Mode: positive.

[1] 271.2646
• 55.0553 — 12 "C4H7+"
• 57.0710 — 48 "C4H9+"
• 69.0709 — 19 "C5H9+"
• 71.0865 — 31 "C5H11+"
• 81.0707 — 9 "C6H9+"
• 83.0863 — 16 "C6H11+"
• 85.1021 — 17 "C6H13+"
• 95.0862 — 10 "C7H11+"
• 97.0656 — 7 "C6H9O+"
• 97.1018 — 16 "C7H13+"
• 103.0761 — 34 "C5H11O2+"
• 109.1017 — 8 "C8H13+"
• 112.0761 — 39
• 117.0915 — 22 "C6H13O2+"
• 121.1013 — 6 "C9H13+"
• 131.1070 — 6 "C7H15O2+"
• 140.0708 — 27
• 271.2632 — 100 "C17H35O2+ (precursor)"
Annotation: Ion C17H35O2+, likely [M+H]+ of C17H34O2; structure open. Likely class: Fatty Acyls. (p = 0.97). Elutes at 25.3 min.
Chance of each structure for C17H34O2 [M+H]+: Methyl hexadecanoate, CCCCCCCCCCCCCCCC(=O)OC (0.37); something else (0.63)

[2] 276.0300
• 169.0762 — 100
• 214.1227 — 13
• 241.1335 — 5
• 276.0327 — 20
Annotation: Unassigned. Elutes at 25.4 min.

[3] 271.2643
• 55.0554 — 16 "C4H7+"
• 57.0710 — 50 "C4H9+"
• 69.0709 — 21 "C5H9+"
• 71.0865 — 27 "C5H11+"
• 81.0707 — 8 "C6H9+"
• 83.0864 — 16 "C6H11+"
• 85.1019 — 18 "C6H13+"
• 95.0866 — 10 "C7H11+"
• 97.0655 — 8 "C6H9O+"
• 97.1018 — 14 "C7H13+"
• 103.0759 — 39 "C5H11O2+"
• 109.1017 — 8 "C8H13+"
• 111.0806 — 6 "C7H11O+"
• 112.0760 — 10
• 117.0915 — 23 "C6H13O2+"
• 121.1015 — 6 "C9H13+"
• 140.0704 — 6
• 271.2632 — 100 "C17H35O2+ (precursor)"
Annotation: Ion C17H35O2+, likely [M+H]+ of C17H34O2; structure open. Likely class: Fatty Acyls. (p = 0.98). Elutes at 25.4 min.
Chance of each structure for C17H34O2 [M+H]+: Methyl hexadecanoate, CCCCCCCCCCCCCCCC(=O)OC (0.38); something else (0.62)

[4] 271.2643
• 55.0553 — 9 "C4H7+"
• 57.0710 — 54 "C4H9+"
• 69.0708 — 19 "C5H9+"
• 71.0865 — 35 "C5H11+"
• 81.0708 — 9 "C6H9+"
• 83.0863 — 20 "C6H11+"
• 85.1019 — 16 "C6H13+"
• 89.0602 — 7
• 95.0863 — 10 "C7H11+"
• 97.0652 — 7 "C6H9O+"
• 97.1019 — 13 "C7H13+"
• 103.0760 — 42 "C5H11O2+"
• 109.1018 — 7 "C8H13+"
• 112.0761 — 6
• 117.0913 — 19 "C6H13O2+"
• 131.1071 — 7 "C7H15O2+"
• 135.1170 — 8 "C10H15+"
• 271.2632 — 100 "C17H35O2+ (precursor)"
Annotation: Ion C17H35O2+, likely [M+H]+ of C17H34O2; structure open. Likely class: Fatty Acyls. (p = 0.98). Elutes at 25.4 min.
Chance of each structure for C17H34O2 [M+H]+: Methyl hexadecanoate, CCCCCCCCCCCCCCCC(=O)OC (0.38); something else (0.62)

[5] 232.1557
• 86.0973 — 100 "C5H12N+"
• 132.1022 — 48 "C6H14NO2+"
• 186.1490 — 28 "C10H20NO2+ (loss of CH2O2)"
Annotation: Ion formula C11H22NO4+; adduct and structure open. Likely class: Carboxylic acids and derivatives. (p = 1.00). Elutes at 25.3 min.

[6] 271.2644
• 55.0553 — 12 "C4H7+"
• 57.0710 — 47 "C4H9+"
• 69.0708 — 18 "C5H9+"
• 71.0865 — 29 "C5H11+"
• 81.0707 — 7 "C6H9+"
• 83.0863 — 18 "C6H11+"
• 85.1020 — 14 "C6H13+"
• 95.0861 — 11 "C7H11+"
• 97.1018 — 14 "C7H13+"
• 103.0760 — 35 "C5H11O2+"
• 109.1017 — 8 "C8H13+"
• 112.0761 — 16
• 117.0915 — 20 "C6H13O2+"
• 125.0962 — 6 "C8H13O+"
• 131.1072 — 7 "C7H15O2+"
• 135.1171 — 7 "C10H15+"
• 140.0711 — 8
• 271.2632 — 100 "C17H35O2+ (precursor)"
Annotation: Ion C17H35O2+, likely [M+H]+ of C17H34O2; structure open. Likely class: Fatty Acyls. (p = 0.98). Elutes at 25.4 min.
Chance of each structure for C17H34O2 [M+H]+: Methyl hexadecanoate, CCCCCCCCCCCCCCCC(=O)OC (0.38); something else (0.62)

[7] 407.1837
• 325.1543 — 4 "C19H21N2O3+ (loss of CH6O4)"
• 331.1280 — 4 "C17H19N2O5+ (loss of C3H8O2)"
• 353.1505 — 12 "C20H21N2O4+ (loss of 3 H2O)"
• 371.1602 — 100 "C20H23N2O5+ (loss of 2 H2O)"
• 389.1709 — 56 "C20H25N2O6+ (loss of H2O)"
• 407.1790 — 6 "C20H27N2O7+ (precursor)"
Annotation: Ion C20H27N2O7+, likely [M+H]+ of C20H26N2O7; structure open. (p = 0.78). Elutes at 25.4 min.

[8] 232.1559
• 86.0972 — 100 "C5H12N+"
• 132.1022 — 49 "C6H14NO2+"
• 186.1491 — 23 "C10H20NO2+ (loss of CH2O2)"
Annotation: Ion formula C11H22NO4+; adduct and structure open. Likely class: Carboxylic acids and derivatives. (p = 1.00). Elutes at 25.3 min.

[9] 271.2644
• 55.0553 — 10 "C4H7+"
• 57.0710 — 45 "C4H9+"
• 69.0709 — 20 "C5H9+"
• 71.0865 — 29 "C5H11+"
• 73.0657 — 6 "C4H9O+"
• 81.0709 — 8 "C6H9+"
• 83.0864 — 17 "C6H11+"
• 85.1020 — 17 "C6H13+"
• 89.0604 — 6
• 95.0863 — 9 "C7H11+"
• 97.1019 — 12 "C7H13+"
• 103.0760 — 32 "C5H11O2+"
• 112.0763 — 28
• 117.0913 — 18 "C6H13O2+"
• 121.1013 — 6 "C9H13+"
• 131.1068 — 6 "C7H15O2+"
• 140.0707 — 18
• 271.2632 — 100 "C17H35O2+ (precursor)"
Annotation: Ion C17H35O2+, likely [M+H]+ of C17H34O2; structure open. Likely class: Fatty Acyls. (p = 0.97). Elutes at 25.3 min.
Chance of each structure for C17H34O2 [M+H]+: Methyl hexadecanoate, CCCCCCCCCCCCCCCC(=O)OC (0.38); something else (0.62)

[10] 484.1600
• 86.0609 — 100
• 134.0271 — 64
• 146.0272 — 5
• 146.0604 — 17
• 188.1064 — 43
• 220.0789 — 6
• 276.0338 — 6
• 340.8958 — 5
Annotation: Unassigned. Elutes at 25.4 min.

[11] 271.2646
• 55.0554 — 11 "C4H7+"
• 57.0710 — 55 "C4H9+"
• 69.0709 — 20 "C5H9+"
• 71.0865 — 32 "C5H11+"
• 81.0707 — 9 "C6H9+"
• 83.0863 — 18 "C6H11+"
• 85.1021 — 15 "C6H13+"
• 95.0861 — 11 "C7H11+"
• 97.0656 — 7 "C6H9O+"
• 97.1017 — 14 "C7H13+"
• 103.0760 — 36 "C5H11O2+"
• 112.0762 — 25
• 117.0914 — 19 "C6H13O2+"
• 121.1015 — 6 "C9H13+"
• 131.1071 — 7 "C7H15O2+"
• 135.1175 — 6 "C10H15+"
• 140.0705 — 14
• 271.2634 — 100 "C17H35O2+ (precursor)"
Annotation: Ion C17H35O2+, likely [M+H]+ of C17H34O2; structure open. Likely class: Fatty Acyls. (p = 0.97). Elutes at 25.3 min.
Chance of each structure for C17H34O2 [M+H]+: Methyl hexadecanoate, CCCCCCCCCCCCCCCC(=O)OC (0.38); something else (0.62)

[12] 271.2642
• 55.0553 — 9 "C4H7+"
• 57.0710 — 42 "C4H9+"
• 69.0708 — 17 "C5H9+"
• 71.0865 — 25 "C5H11+"
• 81.0707 — 9 "C6H9+"
• 83.0863 — 17 "C6H11+"
• 85.1019 — 15 "C6H13+"
• 95.0863 — 12 "C7H11+"
• 97.0653 — 7 "C6H9O+"
• 97.1019 — 12 "C7H13+"
• 103.0760 — 35 "C5H11O2+"
• 109.1017 — 6 "C8H13+"
• 117.0915 — 23 "C6H13O2+"
• 130.0652 — 6
• 131.1066 — 6 "C7H15O2+"
• 135.1170 — 6 "C10H15+"
• 225.1023 — 7
• 271.2632 — 100 "C17H35O2+ (precursor)"
Annotation: Ion C17H35O2+, likely [M+H]+ of C17H34O2; structure open. Likely class: Fatty Acyls. (p = 0.98). Elutes at 25.4 min.
Chance of each structure for C17H34O2 [M+H]+: Methyl hexadecanoate, CCCCCCCCCCCCCCCC(=O)OC (0.38); something else (0.62)

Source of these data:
Organism or sample type: Streptomyces coelicolor
MS platform: Diones UltiMate 3000
Preparation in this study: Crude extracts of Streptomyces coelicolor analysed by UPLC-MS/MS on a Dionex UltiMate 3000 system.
Project: Streptomyces data August 2019
Tags: Streptomyces
